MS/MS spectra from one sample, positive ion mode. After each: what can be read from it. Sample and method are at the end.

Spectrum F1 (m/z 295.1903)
• 81.0705 — 10 C6H9+
• 95.0860 — 3
• 109.0652 — 5 C7H9O+ (loss of C10H18O3)
• 111.0443 — 11 C6H7O2+ (loss of C11H20O2)
• 135.1169 — 4
• 137.0596 — 100 C8H9O2+ (loss of C9H18O2)
• 147.1166 — 4
• 161.0960 — 5 C11H13O+ (loss of C6H14O3)
• 175.1121 — 3
• 203.1794 — 6 C15H23+ (loss of C2H4O4)
• 231.1741 — 9 C16H23O+ (loss of CH2O2 + H2O)
• 249.1848 — 9 C16H25O2+ (loss of CH2O2)
• 277.1794 — 62 C17H25O3+ (loss of H2O)
• 295.1904 — 8 precursor
Identity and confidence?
The ion is C17H27O4+. RT 4.1 min.

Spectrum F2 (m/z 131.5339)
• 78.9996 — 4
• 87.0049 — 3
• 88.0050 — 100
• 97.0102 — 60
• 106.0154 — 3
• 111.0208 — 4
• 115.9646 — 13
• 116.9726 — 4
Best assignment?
Unknown. RT 4.0 min.

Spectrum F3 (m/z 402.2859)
• 67.0551 — 65 C5H7+
• 79.0550 — 100 C6H7+
• 81.0707 — 62 C6H9+
• 91.0549 — 65 C7H7+
• 93.0705 — 100 C7H9+
• 105.0704 — 65 C8H9+
• 119.0859 — 58 C9H11+
• 121.1014 — 47 C9H13+
• 131.0857 — 52 C10H11+
• 133.1016 — 73 C10H13+
• 147.1167 — 53 C11H15+
• 159.1170 — 51 C12H15+
• 259.2060 — 62 C18H27O+ (loss of C3H13NO5)
• 351.2520 — 57
What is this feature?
Likely formula C21H36O6 ([M+NH4]+, ion C21H40NO6+). RT 4.0 min.

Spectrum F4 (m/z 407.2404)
• 96.0184 — 9
• 97.0266 — 9 C3H6NaO2+
• 113.0211 — 3 C3H6NaO3+
• 156.0394 — 18
• 169.0471 — 29 C6H10NaO4+
• 225.1098 — 4 C10H18NaO4+ (loss of C11H18O2)
• 269.1358 — 7 C12H22NaO5+ (loss of C9H14O)
• 279.1564 — 6 C14H24NaO4+ (loss of C7H12O2)
• 280.1643 — 32
• 281.1360 — 65 C13H22NaO5+ (loss of C8H14O)
• 321.1660 — 13 C16H26NaO5+ (loss of C5H10O)
• 361.1985 — 85 C19H30NaO5+ (loss of C2H6O)
• 389.2312 — 16 C21H34NaO5+ (loss of H2O)
• 407.2403 — 100 precursor
Identity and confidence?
Likely formula C21H36O6 ([M+Na]+, ion C21H36NaO6+). Another ion of the same compound would help confirm this. RT 4.0 min.

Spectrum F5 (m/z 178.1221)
• 58.0663 — 19 C3H8N+ (loss of C8H8O)
• 59.0741 — 2
• 91.0553 — 16 C7H7+ (loss of C4H9NO)
• 119.0500 — 49 C8H7O+ (loss of C3H9N)
• 178.1236 — 100 precursor
What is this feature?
The ion is C11H16NO+. Class: Benzene and substituted derivatives. RT 3.9 min.
Ranked candidates for C11H16NO [M]+: (3-formylphenyl)methyl-trimethylazanium, C[N+](C)(C)Cc1cccc(C=O)c1: 34%; (2-formylphenyl)methyl-trimethylazanium, C[N+](C)(C)Cc1ccccc1C=O: 27%; trimethyl(phenacyl)azanium, C[N+](C)(C)CC(=O)c1ccccc1: 16%; (4-formylphenyl)methyl-trimethylazanium, C[N+](C)(C)Cc1ccc(C=O)cc1: 4%; not listed: 19%

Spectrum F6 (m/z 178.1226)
• 58.0661 — 21 C3H8N+ (loss of C8H8O)
• 59.0738 — 2
• 91.0549 — 17 C7H7+ (loss of C4H9NO)
• 119.0495 — 54 C8H7O+ (loss of C3H9N)
• 178.1228 — 100 precursor
What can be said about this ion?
The ion is C11H16NO+. Class: Benzene and substituted derivatives. RT 4.0 min.
Ranked candidates for C11H16NO [M]+: (3-formylphenyl)methyl-trimethylazanium, C[N+](C)(C)Cc1cccc(C=O)c1: 34%; (2-formylphenyl)methyl-trimethylazanium, C[N+](C)(C)Cc1ccccc1C=O: 27%; trimethyl(phenacyl)azanium, C[N+](C)(C)CC(=O)c1ccccc1: 16%; (4-formylphenyl)methyl-trimethylazanium, C[N+](C)(C)Cc1ccc(C=O)cc1: 4%; not listed: 19%

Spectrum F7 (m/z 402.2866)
• 67.0553 — 51 C5H7+
• 79.0551 — 56 C6H7+
• 81.0708 — 57 C6H9+
• 91.0551 — 91 C7H7+
• 93.0708 — 66 C7H9+
• 95.0863 — 54 C7H11+
• 105.0705 — 100 C8H9+
• 117.0705 — 62 C9H9+
• 131.0859 — 65 C10H11+
• 133.1016 — 100 C10H13+
• 147.1172 — 51 C11H15+
• 159.1174 — 80 C12H15+
• 173.1326 — 51 C13H17+
• 259.2058 — 85 C18H27O+ (loss of C3H13NO5)
What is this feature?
Likely formula C21H36O6 ([M+NH4]+, ion C21H40NO6+). RT 4.0 min.

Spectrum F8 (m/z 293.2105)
• 67.0550 — 13 C5H7+
• 69.0705 — 13 C5H9+
• 79.0549 — 11 C6H7+
• 81.0704 — 20 C6H9+
• 91.0546 — 10 C7H7+
• 93.0702 — 16 C7H9+
• 95.0857 — 12 C7H11+ (loss of C11H18O3)
• 105.0701 — 17 C8H9+ (loss of C10H20O3)
• 119.0856 — 11 C9H11+ (loss of C9H18O3)
• 133.1010 — 17 C10H13+ (loss of C8H16O3)
• 147.1165 — 12 C11H15+ (loss of C7H14O3)
• 257.1892 — 14 C18H25O+ (loss of 2 H2O)
• 275.1999 — 100 C18H27O2+ (loss of H2O)
• 293.2104 — 57 precursor
Best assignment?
Likely formula C18H28O3 ([M+H]+, ion C18H29O3+). RT 4.0 min.
Ranked candidates for C18H28O3 [M+H]+: 10-OPDA, CCC=CCC1C=CC(=O)C1CCCCCCCC(=O)O: 11%; 8-[3-oxo-2-[(E)-pent-2-enyl]cyclopenten-1-yl]octanoic acid, CCC=CCC1=C(CCCCCCCC(=O)O)CCC1=O: 11%; not listed: 78%

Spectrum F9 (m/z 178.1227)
• 58.0662 — 21 C3H8N+ (loss of C8H8O)
• 59.0739 — 2
• 91.0549 — 16 C7H7+ (loss of C4H9NO)
• 119.0496 — 52 C8H7O+ (loss of C3H9N)
• 178.1229 — 100 precursor
Which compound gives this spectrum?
The ion is C11H16NO+. Class: Benzene and substituted derivatives. RT 4.1 min.
Ranked candidates for C11H16NO [M]+: (3-formylphenyl)methyl-trimethylazanium, C[N+](C)(C)Cc1cccc(C=O)c1: 34%; (2-formylphenyl)methyl-trimethylazanium, C[N+](C)(C)Cc1ccccc1C=O: 27%; trimethyl(phenacyl)azanium, C[N+](C)(C)CC(=O)c1ccccc1: 16%; (4-formylphenyl)methyl-trimethylazanium, C[N+](C)(C)Cc1ccc(C=O)cc1: 4%; not listed: 19%

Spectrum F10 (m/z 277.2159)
• 55.0550 — 14 C4H7+
• 67.0549 — 25 C5H7+
• 69.0705 — 17 C5H9+
• 79.0548 — 66 C6H7+ (loss of C12H22O2)
• 81.0703 — 31 C6H9+ (loss of C12H20O2)
• 91.0545 — 15 C7H7+ (loss of C11H22O2)
• 93.0702 — 100 C7H9+ (loss of C11H20O2)
• 95.0859 — 28 C7H11+ (loss of C11H18O2)
• 107.0857 — 63 C8H11+ (loss of C10H18O2)
• 121.1011 — 65 C9H13+ (loss of C9H16O2)
• 133.1010 — 15 C10H13+ (loss of C8H16O2)
• 135.1166 — 56 C10H15+ (loss of C8H14O2)
• 149.1321 — 22 C11H17+ (loss of C7H12O2)
• 277.2154 — 78 precursor
Annotation?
The ion is C18H29O2+. RT 4.2 min.

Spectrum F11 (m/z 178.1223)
• 58.0659 — 18 C3H8N+ (loss of C8H8O)
• 59.0736 — 2
• 91.0547 — 17 C7H7+ (loss of C4H9NO)
• 119.0492 — 47 C8H7O+ (loss of C3H9N)
• 178.1224 — 100 precursor
Annotation?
The ion is C11H16NO+. Class: Benzene and substituted derivatives. RT 4.2 min.
Ranked candidates for C11H16NO [M]+: (3-formylphenyl)methyl-trimethylazanium, C[N+](C)(C)Cc1cccc(C=O)c1: 34%; (2-formylphenyl)methyl-trimethylazanium, C[N+](C)(C)Cc1ccccc1C=O: 27%; trimethyl(phenacyl)azanium, C[N+](C)(C)CC(=O)c1ccccc1: 16%; (4-formylphenyl)methyl-trimethylazanium, C[N+](C)(C)Cc1ccc(C=O)cc1: 4%; not listed: 19%

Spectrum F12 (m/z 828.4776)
• 79.0546 — 24 C6H7+
• 81.0338 — 11 C5H5O+
• 81.0702 — 46 C6H9+
• 93.0700 — 87 C7H9+
• 95.0857 — 12 C7H11+
• 107.0855 — 34 C8H11+
• 119.0853 — 12 C9H11+
• 121.1009 — 100 C9H13+
• 149.0954 — 35 C10H13O+
• 287.1986 — 13
• 293.1368 — 54
• 297.1837 — 13 C20H25O2+
• 311.1478 — 17 C16H23O6+
• 459.2357 — 54 C26H35O7+
Annotation?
Likely formula C42H66O15 ([M+NH4]+, ion C42H70NO15+). RT 3.9 min.

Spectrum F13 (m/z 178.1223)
• 58.0661 — 18 C3H8N+ (loss of C8H8O)
• 59.0737 — 2
• 91.0548 — 15 C7H7+ (loss of C4H9NO)
• 119.0495 — 49 C8H7O+ (loss of C3H9N)
• 178.1228 — 100 precursor
Which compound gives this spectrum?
The ion is C11H16NO+. RT 4.0 min.
Ranked candidates for C11H16NO [M]+: (3-formylphenyl)methyl-trimethylazanium, C[N+](C)(C)Cc1cccc(C=O)c1: 34%; (2-formylphenyl)methyl-trimethylazanium, C[N+](C)(C)Cc1ccccc1C=O: 27%; trimethyl(phenacyl)azanium, C[N+](C)(C)CC(=O)c1ccccc1: 16%; (4-formylphenyl)methyl-trimethylazanium, C[N+](C)(C)Cc1ccc(C=O)cc1: 4%; not listed: 19%

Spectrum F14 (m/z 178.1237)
• 58.0663 — 21 C3H8N+ (loss of C8H8O)
• 59.0740 — 2
• 91.0553 — 16 C7H7+ (loss of C4H9NO)
• 119.0500 — 54 C8H7O+ (loss of C3H9N)
• 178.1236 — 100 precursor
Identity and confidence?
The ion is C11H16NO+. Class: Benzene and substituted derivatives. RT 3.9 min.
Ranked candidates for C11H16NO [M]+: (3-formylphenyl)methyl-trimethylazanium, C[N+](C)(C)Cc1cccc(C=O)c1: 34%; (2-formylphenyl)methyl-trimethylazanium, C[N+](C)(C)Cc1ccccc1C=O: 27%; trimethyl(phenacyl)azanium, C[N+](C)(C)CC(=O)c1ccccc1: 16%; (4-formylphenyl)methyl-trimethylazanium, C[N+](C)(C)Cc1ccc(C=O)cc1: 4%; not listed: 19%

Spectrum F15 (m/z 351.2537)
• 79.0551 — 25 C6H7+
• 81.0706 — 25 C6H9+
• 93.0704 — 42 C7H9+
• 105.0704 — 32 C8H9+
• 107.0862 — 39 C8H11+
• 119.0860 — 32 C9H11+
• 121.1016 — 24 C9H13+
• 133.1016 — 36 C10H13+
• 135.1173 — 25 C10H15+
• 147.1174 — 36 C11H15+
• 161.1328 — 34 C12H17+ (loss of C9H18O4)
• 241.1948 — 24 C18H25+ (loss of C3H10O4)
• 259.2060 — 96 C18H27O+ (loss of C3H8O3)
• 351.2534 — 100 precursor
What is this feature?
The ion is C21H35O4+. RT 4.1 min.

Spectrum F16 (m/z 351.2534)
• 79.0550 — 35 C6H7+
• 81.0706 — 33 C6H9+
• 93.0704 — 60 C7H9+
• 95.0861 — 30 C7H11+
• 105.0703 — 42 C8H9+
• 107.0859 — 41 C8H11+
• 119.0858 — 44 C9H11+
• 121.1015 — 38 C9H13+
• 133.1012 — 55 C10H13+
• 135.1169 — 47 C10H15+
• 147.1170 — 44 C11H15+
• 161.1326 — 31 C12H17+ (loss of C9H18O4)
• 259.2057 — 90 C18H27O+ (loss of C3H8O3)
• 351.2527 — 100 precursor
Which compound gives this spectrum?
The ion is C21H35O4+. RT 4.0 min.

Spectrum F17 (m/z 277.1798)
• 67.0549 — 30 C5H7+
• 69.0706 — 17 C5H9+
• 79.0548 — 57 C6H7+ (loss of C11H18O3)
• 81.0704 — 42 C6H9+ (loss of C11H16O3)
• 91.0546 — 16 C7H7+ (loss of C10H18O3)
• 93.0702 — 100 C7H9+ (loss of C10H16O3)
• 95.0859 — 32 C7H11+ (loss of C10H14O3)
• 105.0701 — 15 C8H9+ (loss of C9H16O3)
• 107.0857 — 66 C8H11+ (loss of C9H14O3)
• 121.1011 — 70 C9H13+ (loss of C8H12O3)
• 133.1009 — 22 C10H13+ (loss of C7H12O3)
• 135.1166 — 82 C10H15+ (loss of C7H10O3)
• 137.0595 — 45 C8H9O2+ (loss of C9H16O)
• 149.1322 — 37 C11H17+ (loss of C6H8O3)
What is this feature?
Ion formula probably C17H25O3+. RT 4.1 min.

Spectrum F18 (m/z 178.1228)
• 58.0660 — 20 C3H8N+ (loss of C8H8O)
• 59.0736 — 2
• 91.0547 — 15 C7H7+ (loss of C4H9NO)
• 119.0492 — 51 C8H7O+ (loss of C3H9N)
• 178.1223 — 100 precursor
Annotation?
The ion is C11H16NO+. RT 4.1 min.
Ranked candidates for C11H16NO [M]+: (3-formylphenyl)methyl-trimethylazanium, C[N+](C)(C)Cc1cccc(C=O)c1: 34%; (2-formylphenyl)methyl-trimethylazanium, C[N+](C)(C)Cc1ccccc1C=O: 27%; trimethyl(phenacyl)azanium, C[N+](C)(C)CC(=O)c1ccccc1: 16%; (4-formylphenyl)methyl-trimethylazanium, C[N+](C)(C)Cc1ccc(C=O)cc1: 4%; not listed: 19%

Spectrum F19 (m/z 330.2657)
• 67.0554 — 92 C5H7+
• 69.0711 — 46 C5H9+
• 79.0554 — 41 C6H7+
• 81.0710 — 100 C6H9+
• 83.0866 — 31 C6H11+
• 93.0710 — 67 C7H9+
• 95.0866 — 53 C7H11+
• 107.0865 — 41 C8H11+
• 109.1021 — 63 C8H13+
• 121.1022 — 34 C9H13+
• 139.1125 — 37 C9H15O+ (loss of C9H21NO3)
• 173.1183 — 63 C9H17O3+ (loss of C9H19NO)
• 277.2174 — 98 C18H29O2+ (loss of 2 H2O + NH3)
• 295.2280 — 93 C18H31O3+ (loss of H2O + NH3)
What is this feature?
C18H36NO4+ fits the precursor and fragments; [M+NH4]+ of C18H32O4. Structure not assigned. RT 3.9 min.

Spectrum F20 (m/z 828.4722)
• 79.0555 — 23 C6H7+
• 81.0347 — 10 C5H5O+
• 81.0711 — 44 C6H9+
• 93.0710 — 80 C7H9+
• 107.0865 — 28 C8H11+
• 119.0865 — 10 C9H11+
• 121.1021 — 100 C9H13+
• 131.0864 — 10 C10H11+
• 149.0969 — 32 C10H13O+
• 269.1916 — 10 C19H25O+
• 293.1399 — 44 C16H21O5+
• 297.1866 — 13 C20H25O2+
• 311.1510 — 13 C16H23O6+
• 459.2403 — 46 C26H35O7+
What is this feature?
Likely formula C42H66O15 ([M+NH4]+, ion C42H70NO15+). RT 3.9 min.

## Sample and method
Organism: Ichnocarpus frutescens
Instrument: Q Exactive
Study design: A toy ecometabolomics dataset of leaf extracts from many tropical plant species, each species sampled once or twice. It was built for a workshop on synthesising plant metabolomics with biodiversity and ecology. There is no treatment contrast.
Material: leaves
Method: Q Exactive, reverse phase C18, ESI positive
Extract: ethyl acetate (100%)
Project: sdiv ecometabolomics toydataset
Accession: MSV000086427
